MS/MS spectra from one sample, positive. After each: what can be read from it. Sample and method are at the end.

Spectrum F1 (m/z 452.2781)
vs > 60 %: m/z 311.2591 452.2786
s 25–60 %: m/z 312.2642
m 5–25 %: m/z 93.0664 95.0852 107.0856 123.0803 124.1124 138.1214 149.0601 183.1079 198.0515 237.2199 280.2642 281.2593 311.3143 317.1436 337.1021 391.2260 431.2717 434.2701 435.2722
Fragments are those of a lysophosphatidylethanolamine. Mass fits LPE 16:1, C21H42NO7P, as [M+H]+. Double-bond position and branching are not determined. Observed at 5.5 min.
Assigned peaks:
  452.2786 C21H43NO7P+ (precursor)
  237.2199 C16H29O+
  198.0515 C5H13NO5P+
  149.0601 C9H9O2+
  124.1124 C8H14N+
  123.0803 C8H11O+
  107.0856 C8H11+
  95.0852 C7H11+

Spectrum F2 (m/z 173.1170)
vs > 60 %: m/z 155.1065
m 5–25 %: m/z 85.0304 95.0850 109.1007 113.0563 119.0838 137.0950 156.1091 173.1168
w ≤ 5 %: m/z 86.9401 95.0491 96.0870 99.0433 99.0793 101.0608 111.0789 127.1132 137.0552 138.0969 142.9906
Likely formula C9H16O3 ([M+H]+, ion C9H17O3+). Observed at 3.8 min.
Assigned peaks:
  173.1168 C9H17O3+ (precursor)
  155.1065 C9H15O2+
  137.0950 C9H13O+
  109.1007 C8H13+
  95.0850 C7H11+
Ranked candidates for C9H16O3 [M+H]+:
  4-oxononanoic acid, CCCCCC(=O)CCC(=O)O 0.20
  6-(2-hydroxybutyl)oxan-2-one, CCC(O)CC1CCCC(=O)O1 0.06
  not listed 0.74

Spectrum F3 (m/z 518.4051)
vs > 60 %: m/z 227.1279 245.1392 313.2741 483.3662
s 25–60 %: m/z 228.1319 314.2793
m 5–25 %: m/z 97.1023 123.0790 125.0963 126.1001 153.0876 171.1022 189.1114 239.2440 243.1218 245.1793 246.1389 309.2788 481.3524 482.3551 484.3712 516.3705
Ion formula C28H56NO7+; adduct and structure open. Class: Glycerolipids. Observed at 7.9 min.
Assigned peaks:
  483.3662 C28H51O6+
  313.2741 C19H37O3+
  309.2788 C20H37O2+
  245.1392 C15H19NO2+•
  243.1218 C12H19O5+
  227.1279 C12H19O4+
  189.1114 C9H17O4+
  125.0963 C8H13O+
  123.0790 C8H11O+

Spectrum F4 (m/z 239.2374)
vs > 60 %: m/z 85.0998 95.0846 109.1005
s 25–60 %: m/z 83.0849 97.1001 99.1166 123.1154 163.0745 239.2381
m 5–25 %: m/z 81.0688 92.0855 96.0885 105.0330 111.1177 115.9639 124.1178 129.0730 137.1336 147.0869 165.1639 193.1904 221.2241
Ion formula C16H31O+; adduct and structure open. Class: Fatty Acyls. Observed at 7.7 min.
Assigned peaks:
  239.2381 C16H31O+ (precursor)
  221.2241 C16H29+
  165.1639 C12H21+
  123.1154 C9H15+
  109.1005 C8H13+
  99.1166 C7H15+
  97.1001 C7H13+
  95.0846 C7H11+
  85.0998 C6H13+
  83.0849 C6H11+
  81.0688 C6H9+

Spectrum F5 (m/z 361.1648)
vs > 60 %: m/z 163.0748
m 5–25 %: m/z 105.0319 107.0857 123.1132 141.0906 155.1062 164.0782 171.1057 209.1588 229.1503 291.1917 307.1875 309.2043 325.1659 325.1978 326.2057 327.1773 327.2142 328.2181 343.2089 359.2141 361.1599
Ion formula C20H25O6+; adduct and structure open. Observed at 3.5 min.
Assigned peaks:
  361.1599 C20H25O6+ (precursor)
  163.0748 C10H11O2+
  155.1062 C9H15O2+
  141.0906 C8H13O2+
  107.0857 C8H11+

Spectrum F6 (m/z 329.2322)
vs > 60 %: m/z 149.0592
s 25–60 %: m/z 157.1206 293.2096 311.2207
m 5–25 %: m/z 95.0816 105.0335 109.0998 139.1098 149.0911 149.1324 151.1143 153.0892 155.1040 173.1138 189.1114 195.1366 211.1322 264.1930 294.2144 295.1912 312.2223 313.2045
Ion formula C18H33O5+; adduct and structure open. Observed at 4.5 min.
Assigned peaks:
  311.2207 C18H31O4+
  293.2096 C18H29O3+
  211.1322 C12H19O3+
  195.1366 C12H19O2+
  189.1114 C9H17O4+
  149.1324 C11H17+
  149.0592 C9H9O2+
  109.0998 C8H13+
  105.0335 C7H5O+

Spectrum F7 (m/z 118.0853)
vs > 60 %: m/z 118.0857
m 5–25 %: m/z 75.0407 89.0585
Ion formula C5H12NO2+; adduct and structure open. Observed at 4.8 min.
Assigned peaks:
  118.0857 C5H12NO2+ (precursor)
  89.0585 C4H9O2+

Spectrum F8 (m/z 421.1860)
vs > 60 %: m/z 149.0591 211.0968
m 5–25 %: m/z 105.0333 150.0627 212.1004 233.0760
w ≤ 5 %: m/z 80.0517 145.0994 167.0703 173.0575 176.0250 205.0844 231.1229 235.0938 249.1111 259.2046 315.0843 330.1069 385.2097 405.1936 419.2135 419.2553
Ion formula C22H29O8+; adduct and structure open. Class: Benzene and substituted derivatives. Observed at 3.4 min.
Assigned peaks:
  211.0968 C11H15O4+
  205.0844 C12H13O3+
  149.0591 C9H9O2+
  105.0333 C7H5O+

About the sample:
Sample origin: Homo sapiens
Acquired on: maXis
Study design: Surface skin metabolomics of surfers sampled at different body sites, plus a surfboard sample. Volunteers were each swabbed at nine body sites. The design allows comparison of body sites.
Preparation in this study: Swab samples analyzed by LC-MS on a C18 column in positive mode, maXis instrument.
Method: C18 column, positive mode, maXis
Material: swab, mouth
Study: Surferbiome London
